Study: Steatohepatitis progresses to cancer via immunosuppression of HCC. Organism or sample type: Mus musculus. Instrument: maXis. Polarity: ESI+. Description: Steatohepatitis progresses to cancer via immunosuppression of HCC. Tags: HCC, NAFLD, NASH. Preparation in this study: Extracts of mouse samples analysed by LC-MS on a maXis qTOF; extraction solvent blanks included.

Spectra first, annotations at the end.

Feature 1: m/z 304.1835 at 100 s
84.045 (14)(C4H6NO+) 84.079 (32)(C5H10N+) 86.096 (99)(C5H12N+) 116.069 (31)(C5H10NO2+)
120.064 (28)(C4H10NO3+) 127.048 (25)(C5H7N2O2+) 127.083 (13) 129.101 (21)(C6H13N2O+)
132.101 (39)(C6H14NO2+) 147.109 (11) 155.080 (19)(C7H11N2O2+) 157.131 (73)(C8H17N2O+)
173.053 (15)(C6H9N2O4+) 173.090 (12)(C7H13N2O3+) 175.116 (14) 185.126 (100)(C9H17N2O2+)
186.130 (16) 187.106 (12)(C8H15N2O3+) 187.141 (62)(C9H19N2O2+) 201.120 (14)(C9H17N2O3+)
215.136 (52)(C10H19N2O3+) 240.133 (14)(C11H18N3O3+) 286.139 (11) 286.173 (43)(C13H24N3O4+)
287.176 (12) 302.164 (19) 302.668 (13) 304.182 (33)(precursor)
Feature 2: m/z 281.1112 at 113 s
84.080 (15)(C5H10N+) 86.096 (59)(C5H12N+) 88.038 (11)(C3H6NO2+) 116.069 (15)(C5H10NO2+)
120.079 (100)(C8H10N+) 129.101 (49)(C6H13N2O+) 130.084 (16)(C6H12NO2+) 136.072 (14)
143.118 (12) 147.111 (19) 156.073 (16) 166.085 (65)(C9H12NO2+)
173.128 (11) 175.086 (9)(C10H11N2O+) 175.118 (18) 187.104 (10)
194.097 (9) 200.070 (14)(C12H10NO2+) 201.121 (36) 224.100 (9)
235.107 (10)(C12H15N2O3+) 246.074 (17)(C13H12NO4+) 246.181 (15) 255.144 (9)
263.100 (10)(C13H15N2O4+) 272.169 (11) 279.165 (11) 281.108 (36)(precursor)
Feature 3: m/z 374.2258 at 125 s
84.080 (14)(C5H10N+) 86.096 (96)(C5H12N+) 104.052 (10) 116.071 (13)(C5H10NO2+)
120.079 (10)(C8H10N+) 129.099 (28) 130.085 (7)(C6H12NO2+) 131.081 (8)(C5H11N2O2+)
136.073 (13)(C8H10NO+) 147.115 (7)(C11H15+) 148.059 (29)(C5H10NO4+) 156.076 (8)
157.094 (7) 159.074 (7)(C6H11N2O3+) 173.129 (15) 175.113 (10)
199.177 (68)(C11H23N2O+) 201.120 (12)(C9H17N2O3+) 227.173 (100)(C12H23N2O2+) 228.180 (14)
261.141 (33)(C11H21N2O5+) 262.146 (12) 330.164 (10)(C14H24N3O6+) 372.138 (7)
372.182 (9) 372.230 (10) 372.698 (10) 374.228 (62)(precursor)
Feature 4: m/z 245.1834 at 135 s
86.096 (99)(C5H12N+) 87.099 (4) 132.100 (5)(C6H14NO2+) 199.178 (4)
245.183 (100)(precursor)
Feature 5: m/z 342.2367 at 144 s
84.079 (12)(C5H10N+) 86.096 (100)(C5H12N+) 110.068 (6) 116.070 (61)(C5H10NO2+)
118.086 (5)(C5H12NO2+) 120.078 (5) 129.103 (9)(C6H13N2O+) 143.117 (8)(C7H15N2O+)
144.101 (6)(C7H14NO2+) 147.107 (7) 156.097 (6) 157.132 (7)(C8H17N2O+)
173.127 (6)(C8H17N2O2+) 185.162 (5)(C10H21N2O+) 187.141 (5)(C9H19N2O2+) 199.131 (5)(C11H19O3+)
199.179 (35)(C11H23N2O+) 201.123 (6)(C9H17N2O3+) 227.173 (54)(C12H23N2O2+) 228.174 (9)
229.156 (9)(C16H21O+) 244.162 (9)(C11H22N3O3+) 340.145 (7) 340.204 (6)
340.221 (7) 340.689 (6) 340.732 (5) 342.238 (17)(precursor)
Feature 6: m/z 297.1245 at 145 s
86.096 (23)(C5H12N+) 104.051 (100)(C4H10NS+) 105.052 (11) 106.045 (3)
107.047 (4)(C7H7O+) 110.069 (5) 120.079 (30)(C8H10N+) 121.084 (5)
130.086 (7)(C6H12NO2+) 132.077 (4) 136.073 (3) 146.057 (4)
147.112 (4)(C6H15N2O2+) 150.048 (4) 159.074 (4) 166.085 (19)(C9H12NO2+)
175.086 (5)(C10H11N2O+) 182.121 (5) 193.139 (6) 244.169 (3)
249.124 (9) 251.114 (5) 278.060 (3) 280.094 (5)
281.093 (8)(C13H17N2O3S+) 293.151 (4) 295.176 (5) 297.124 (51)(precursor)
Feature 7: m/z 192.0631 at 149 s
120.078 (22) 128.049 (5)(C9H6N+) 132.043 (4) 133.098 (5)
146.058 (100)(C9H8NO+) 147.061 (10) 174.054 (55)(C10H8NO2+) 175.056 (4)
175.110 (2) 192.064 (53)(precursor)
Feature 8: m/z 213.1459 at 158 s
81.070 (2) 85.980 (2) 95.083 (2) 105.069 (3)
107.087 (3) 112.113 (3) 125.058 (3) 128.069 (3)
131.084 (3) 132.956 (2) 133.096 (7) 135.080 (3)
135.115 (100)(C10H15+) 137.120 (2) 149.128 (2) 149.939 (2)
154.089 (3) 159.111 (2) 177.125 (13)(C12H17O+) 180.069 (3)
182.093 (3) 191.967 (2) 195.137 (34)(C12H19O2+) 196.120 (3)
196.145 (7) 209.981 (4) 213.147 (35)(precursor)
Feature 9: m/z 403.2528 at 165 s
86.096 (29)(C5H12N+) 120.078 (21) 129.099 (7) 132.100 (25)(C6H14NO2+)
136.076 (7) 143.115 (46)(C7H15N2O+) 171.110 (34)(C8H15N2O2+) 173.124 (9)
185.162 (6)(C10H21N2O+) 187.142 (10)(C9H19N2O2+) 197.128 (6)(C10H17N2O2+) 201.122 (11)(C9H17N2O3+)
213.159 (14)(C11H21N2O2+) 215.141 (16)(C15H19O+) 229.148 (7) 233.147 (100)(C10H21N2O4+)
234.150 (16) 272.159 (51)(C12H22N3O4+) 273.159 (9)(C16H21N2O2+) 286.152 (10)(C16H20N3O2+)
313.143 (7) 367.225 (6) 385.242 (29)(C18H33N4O5+) 401.164 (7)
401.220 (14) 401.276 (11) 401.728 (12) 403.253 (52)(precursor)
Feature 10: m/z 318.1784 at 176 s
82.064 (4)(C5H8N+) 86.096 (13)(C5H12N+) 116.070 (13)(C5H10NO2+) 117.058 (7)
120.079 (12)(C8H10N+) 123.042 (4) 123.094 (4) 123.114 (4)
129.103 (6) 130.064 (17)(C9H8N+) 132.078 (12) 136.076 (8)(C8H10NO+)
139.114 (7) 142.064 (5)(C10H8N+) 157.106 (5) 159.090 (100)(C10H11N2+)
170.057 (25)(C11H8NO+) 191.145 (4) 203.158 (4) 227.154 (4)
232.160 (4) 251.149 (4) 266.060 (5) 297.136 (5)
301.153 (50)(C17H21N2O3+) 302.182 (4) 316.204 (13) 318.182 (23)(precursor)
Feature 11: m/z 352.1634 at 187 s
84.079 (11) 86.095 (23) 110.070 (10) 117.055 (7)(C5H9O3+)
120.079 (24)(C8H10N+) 128.072 (9) 130.062 (25) 132.078 (14)
133.085 (9) 142.064 (9)(C10H8N+) 144.079 (32)(C10H10N+) 146.057 (29)(C9H8NO+)
159.088 (100) 161.086 (7) 169.141 (8) 170.058 (15)(C11H8NO+)
175.086 (16)(C10H11N2O+) 197.124 (9) 201.122 (7) 207.147 (8)
247.049 (7) 274.136 (9) 299.159 (9) 304.057 (7)
335.135 (89)(C20H19N2O3+) 336.139 (19) 350.231 (20) 352.161 (51)(precursor)
Feature 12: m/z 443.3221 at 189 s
84.080 (17)(C5H10N+) 86.095 (100)(C5H12N+) 116.070 (16)(C5H10NO2+) 120.080 (52)(C8H10N+)
159.092 (22)(C10H11N2+) 166.088 (15) 185.162 (37)(C10H21N2O+) 186.163 (17)
199.180 (24)(C11H23N2O+) 213.155 (83) 214.161 (16) 215.136 (14)(C10H19N2O3+)
217.156 (16)(C15H21O+) 229.151 (18)(C11H21N2O3+) 231.167 (80)(C11H23N2O3+) 232.174 (13)
245.183 (23)(C12H25N2O3+) 277.113 (24) 278.123 (14) 312.126 (20)
312.223 (22)(C16H30N3O3+) 326.242 (36)(C17H32N3O3+) 327.250 (21) 413.202 (16)
441.214 (19) 441.259 (13) 441.300 (38) 443.318 (64)(precursor)
Feature 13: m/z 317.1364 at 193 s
86.099 (4) 107.048 (16)(C7H7O+) 115.054 (4) 123.115 (4)
133.063 (61)(C9H9O+) 145.061 (13) 146.117 (5) 159.077 (4)(C11H11O+)
161.058 (20)(C10H9O2+) 168.146 (4) 179.066 (8) 187.075 (12)(C12H11O2+)
188.077 (5) 205.083 (9)(C12H13O3+) 211.148 (3) 239.104 (14)(C16H15O2+)
253.124 (7) 255.042 (4) 262.116 (4) 263.107 (12)
265.106 (6)(C14H17O5+) 279.106 (4) 281.114 (100)(C18H17O3+) 282.117 (24)
283.127 (5) 299.120 (6) 301.194 (4) 307.109 (3)
Feature 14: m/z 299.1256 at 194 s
84.045 (7) 106.062 (9) 110.069 (8) 114.066 (12)
123.039 (8) 133.063 (20)(C9H9O+) 138.053 (8) 149.056 (7)
161.058 (9)(C10H9O2+) 163.065 (12) 165.123 (8) 178.043 (8)
179.067 (22)(C10H11O3+) 187.073 (17)(C12H11O2+) 198.110 (9) 227.141 (8)(C16H19O+)
229.089 (8) 239.104 (19)(C16H15O2+) 241.102 (11) 274.856 (8)
275.102 (10) 278.113 (8) 281.113 (100)(C18H17O3+) 282.120 (15)
282.980 (11) 284.218 (9) 297.201 (8) 299.124 (12)(precursor)
Feature 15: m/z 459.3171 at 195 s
86.096 (36)(C5H12N+) 116.071 (4)(C5H10NO2+) 120.079 (19)(C8H10N+) 129.101 (6)(C6H13N2O+)
132.099 (6) 159.089 (5)(C10H11N2+) 185.129 (5) 187.103 (6)
187.140 (5) 199.177 (29)(C11H23N2O+) 215.138 (6)(C10H19N2O3+) 227.172 (26)(C12H23N2O2+)
229.134 (4) 233.148 (100)(C10H21N2O4+) 234.125 (5)(C17H16N+) 234.151 (7)
237.119 (7) 328.221 (20)(C16H30N3O4+) 329.225 (6) 346.196 (5)(C15H28N3O6+)
346.227 (4) 441.300 (8)(C22H41N4O5+) 442.308 (6) 456.743 (4)
457.241 (6) 457.275 (6) 457.732 (6) 459.316 (62)(precursor)
Feature 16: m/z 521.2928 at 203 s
86.095 (40)(C5H12N+) 102.053 (4)(C4H8NO2+) 120.078 (14)(C8H10N+) 121.083 (6)
129.101 (5)(C6H13N2O+) 136.074 (16)(C8H10NO+) 166.084 (27)(C9H12NO2+) 173.124 (4)
199.178 (33)(C11H23N2O+) 200.180 (7) 201.123 (4)(C9H17N2O3+) 215.140 (16)(C15H19O+)
223.108 (5) 227.175 (28) 228.179 (5) 229.116 (5)(C10H17N2O4+)
231.111 (17)(C13H15N2O2+) 243.132 (16)(C11H19N2O4+) 261.136 (5)(C18H17N2+) 277.115 (50)(C14H17N2O4+)
278.127 (7)(C17H16N3O+) 295.127 (40)(C14H19N2O5+) 356.217 (34) 357.223 (4)
374.224 (4)(C17H32N3O6+) 408.211 (7) 519.294 (6) 521.294 (100)(precursor)
Feature 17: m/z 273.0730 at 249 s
90.975 (1) 95.030 (2) 95.048 (2)(C6H7O+) 107.043 (2)
121.028 (2)(C7H5O2+) 123.043 (20)(C7H7O2+) 124.050 (2) 131.083 (2)
146.183 (1) 151.038 (7)(C8H7O3+) 153.013 (2) 154.016 (1)
171.076 (1) 179.031 (13)(C9H7O4+) 198.065 (2) 199.077 (2)
209.099 (1) 211.995 (1) 215.055 (1) 223.127 (1)
225.053 (2)(C14H9O3+) 227.066 (7)(C14H11O3+) 228.074 (2) 237.142 (1)
239.171 (2) 255.061 (6)(C15H11O4+) 256.063 (1) 273.073 (100)(precursor)
Feature 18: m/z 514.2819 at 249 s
86.096 (16)(C5H12N+) 120.080 (16)(C8H10N+) 126.020 (41)(C2H8NO3S+) 129.100 (8)
157.098 (10) 159.091 (8) 208.060 (8) 241.154 (8)(C17H21O+)
269.183 (7) 317.213 (8)(C17H33O3S+) 318.231 (7) 335.235 (45)
336.238 (12) 353.245 (37) 371.255 (14) 460.255 (40)
478.216 (7) 478.255 (29)(C26H40NO5S+) 480.274 (15) 492.226 (10)
493.231 (7) 496.270 (100)(C26H42NO6S+) 497.273 (30) 501.744 (8)
511.273 (11) 511.318 (9) 512.251 (10) 514.288 (38)
Feature 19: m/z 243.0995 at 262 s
81.071 (3) 93.067 (4) 105.068 (13)(C8H9+) 106.998 (2)
107.048 (42)(C7H7O+ hydroxybenzyl) 118.034 (3) 121.029 (4) 123.042 (100)(C7H7O2+)
124.047 (9) 124.988 (2) 127.947 (3) 133.025 (3)
133.063 (79)(C9H9O+) 134.072 (5) 137.057 (4) 147.115 (4)
149.056 (10) 159.118 (3) 168.138 (4) 175.125 (3)
176.070 (3) 195.016 (3) 210.023 (3) 211.157 (3)
219.105 (3) 231.079 (4) 240.099 (3) 243.099 (81)(precursor)
Feature 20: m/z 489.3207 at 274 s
107.084 (19)(C8H11+) 133.101 (21)(C10H13+) 145.101 (21)(C11H13+) 149.131 (20)(C11H17+)
157.098 (23)(C12H13+) 159.114 (42)(C12H15+) 161.131 (71)(C12H17+) 173.130 (32)(C13H17+)
175.149 (23) 189.157 (35) 199.145 (20)(C15H19+) 201.160 (19)(C15H21+)
203.177 (28)(C15H23+) 205.120 (29)(C13H17O2+) 217.157 (27)(C15H21O+) 223.129 (50)(C13H19O3+)
407.294 (26)(C28H39O2+) 425.306 (39) 435.289 (20)(C29H39O3+) 443.312 (59)(C28H43O4+)
453.300 (100)(C29H41O4+) 454.305 (20) 457.330 (23) 469.325 (73)
470.327 (19) 471.310 (54)(C29H43O5+) 487.343 (46) 489.315 (50)(precursor)

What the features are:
1 (304.1835): Ion C13H26N3O5+, likely [M+H]+ of C13H25N3O5; structure open.
2 (281.1112): Asp-Phe, NC(CC(=O)O)C(=O)NC(Cc1ccccc1)C(=O)O or a close isomer (C13H16N2O5, [M+H]+). Confidence 1.00.
Possible structures for C13H16N2O5 [M+H]+ (probability): Asp-Phe, NC(CC(=O)O)C(=O)NC(Cc1ccccc1)C(=O)O, p=1.00; other, p=0.00
3 (374.2258): Ion C17H32N3O6+, likely [M+H]+ of C17H31N3O6; structure open.
Possible structures for C17H31N3O6 [M+H]+ (probability): Leu-Leu-Glu, CC(C)CC(N)C(=O)NC(CC(C)C)C(=O)NC(CCC(=O)O)C(=O)O, p=0.09; Ile-Ile-Glu, CCC(C)C(N)C(=O)NC(C(=O)NC(CCC(=O)O)C(=O)O)C(C)CC, p=0.05; Leu-Ile-Glu, CCC(C)C(NC(=O)C(N)CC(C)C)C(=O)NC(CCC(=O)O)C(=O)O, p=0.04; Ile-Leu-Glu, CCC(C)C(N)C(=O)NC(CC(C)C)C(=O)NC(CCC(=O)O)C(=O)O, p=0.04; other, p=0.78
4 (245.1834): Ion formula C12H25N2O3+; adduct and structure open. Likely class: Carboxylic acids and derivatives. May be an in-source fragment.
5 (342.2367): Ion C17H32N3O4+, likely [M+H]+ of C17H31N3O4; structure open. Confidence 0.94.
Possible structures for C17H31N3O4 [M+H]+ (probability): Ile-Ile-Pro, CCC(C)C(N)C(=O)NC(C(=O)N1CCCC1C(=O)O)C(C)CC, p=0.06; Ile-Leu-Pro, CCC(C)C(N)C(=O)NC(CC(C)C)C(=O)N1CCCC1C(=O)O, p=0.04; other, p=0.90
6 (297.1245): Ion formula C14H21N2O3S+; adduct and structure open. Likely class: Carboxylic acids and derivatives. May be an in-source fragment. Confidence 1.00.
7 (192.0631): Ion C10H10NO3+, likely [M+H]+ of C10H9NO3; structure open.
Possible structures for C10H9NO3 [M+H]+ (probability): (2-oxo-2,3-dihydro-1H-indol-3-yl)acetic acid, O=C(O)CC1C(O)=Nc2ccccc21, p=0.38; other, p=0.62
8 (213.1459): Ion C12H21O3+, likely [M+H]+ of C12H20O3; structure open. Confidence 0.92.
Possible structures for C12H20O3 [M+H]+ (probability): cucurbic acid, CCC=CCC1C(O)CCC1CC(=O)O, p=0.49; CCC=CCC1CCC(O)C1CC(=O)O, p=0.04; CCCCCC12OC(=O)CC1CCC2O, p=0.03; other, p=0.44
9 (403.2528): Ion C18H35N4O6+, likely [M+H]+ of C18H34N4O6; structure open.
10 (318.1784): Ion C17H24N3O3+, likely [M+H]+ of C17H23N3O3; structure open. Likely class: Carboxylic acids and derivatives. Confidence 0.85.
Possible structures for C17H23N3O3 [M+H]+ (probability): tryptophylisoleucine, CCC(C)C(NC(=O)C(N)Cc1c[nH]c2ccccc12)C(=O)O, p=0.38; CC(C)CC(NC(=O)C(N)Cc1c[nH]c2ccccc12)C(=O)O, p=0.17; other, p=0.45
11 (352.1634): Level 3: C20H21N3O3 | [M+H]+ | Trp-Phe or isomer | NC(Cc1c[nH]c2ccccc12)C(=O)NC(Cc1ccccc1)C(=O)O. Compound class: Organic acids and derivatives / Carboxylic acids and derivatives.
12 (443.3221): Ion C22H43N4O5+, likely [M+H]+ of C22H42N4O5; structure open. Confidence 0.94.
13 (317.1364): Ion C18H21O5+, likely [M+H]+ of C18H20O5; structure open. Confidence 0.97.
14 (299.1256): Ion formula C18H19O4+; adduct and structure open.
Possible structures for C18H18O4 [M+H]+ (probability): Enterolactone, O=C1OCC(Cc2cccc(O)c2)C1Cc1cccc(O)c1, p=0.22; other, p=0.78
15 (459.3171): Ion C22H43N4O6+, likely [M+H]+ of C22H42N4O6; structure open. Likely class: Polypeptides. Confidence 0.92.
16 (521.2928): Ion C26H41N4O7+, likely [M+H]+ of C26H40N4O7; structure open.
Possible structures for C26H40N4O7 [M+H]+ (probability): CCC(C)C(N)C(=O)NC(C(=O)NC(CCC(=O)O)C(=O)NC(Cc1ccccc1)C(=O)O)C(C)CC (in silico), p=0.11; CCC(C)C(N)C(=O)NC(CC(C)C)C(=O)NC(CCC(=O)O)C(=O)NC(Cc1ccccc1)C(=O)O (in silico), p=0.04; CCC(C)C(NC(=O)C(N)CC(C)C)C(=O)NC(CCC(=O)O)C(=O)NC(Cc1ccccc1)C(=O)O (in silico), p=0.04; other, p=0.81
17 (273.0730): Ion C15H13O5+, likely [M+H]+ of C15H12O5; structure open. Likely class: Isoflavonoids. Confidence 0.94.
Possible structures for C15H12O5 [M+H]+ (probability): BIDD:ER0071, O=C1c2c(O)cc(O)cc2OCC1c1ccc(O)cc1, p=0.52; 6-Hydroxydihydrodaidzein, O=C1c2cc(O)c(O)cc2OCC1c1ccc(O)cc1, p=0.18; 8-Hydroxydihydrodaidzein, O=C1c2ccc(O)c(O)c2OCC1c1ccc(O)cc1, p=0.05; 7,8-dihydroxy-3-(4-hydroxyphenyl)-3,4-dihydrochromen-2-one, O=C1Oc2c(ccc(O)c2O)CC1c1ccc(O)cc1, p=0.04; other, p=0.21
18 (514.2819): Ion formula C26H44NO7S+; adduct and structure open. Likely class: Steroids and steroid derivatives.
Possible structures for C26H43NO7S [M+H]+ (probability): 7-oxo-taurodeoxycholate, CC(CCC(=O)NCCS(=O)(=O)O)C1CCC2C3C(=O)CC4CC(O)CCC4(C)C3CC(O)C12C, p=0.33; CC(CCC(=O)NCCS(=O)(=O)O)C1CCC2C3C(O)CC4CC(O)CCC4(C)C3CC(=O)C12C, p=0.04; other, p=0.63
19 (243.0995): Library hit: Equol; C15H14O3; [M+H]+; Oc1ccc(C2COc3cc(O)ccc3C2)cc1. (Phenylpropanoids and polyketides / Isoflavonoids)
20 (489.3207): Ion formula C29H45O6+; adduct and structure open.
Possible structures for C29H44O6 [M+H]+ (probability): CC1(C)CCC2(C(=O)O)CCC3=C(CCC4C3(C)CCC3C4(C)CC(O)C(O)C3(C)C(=O)O)C2C1, p=0.12; other, p=0.88
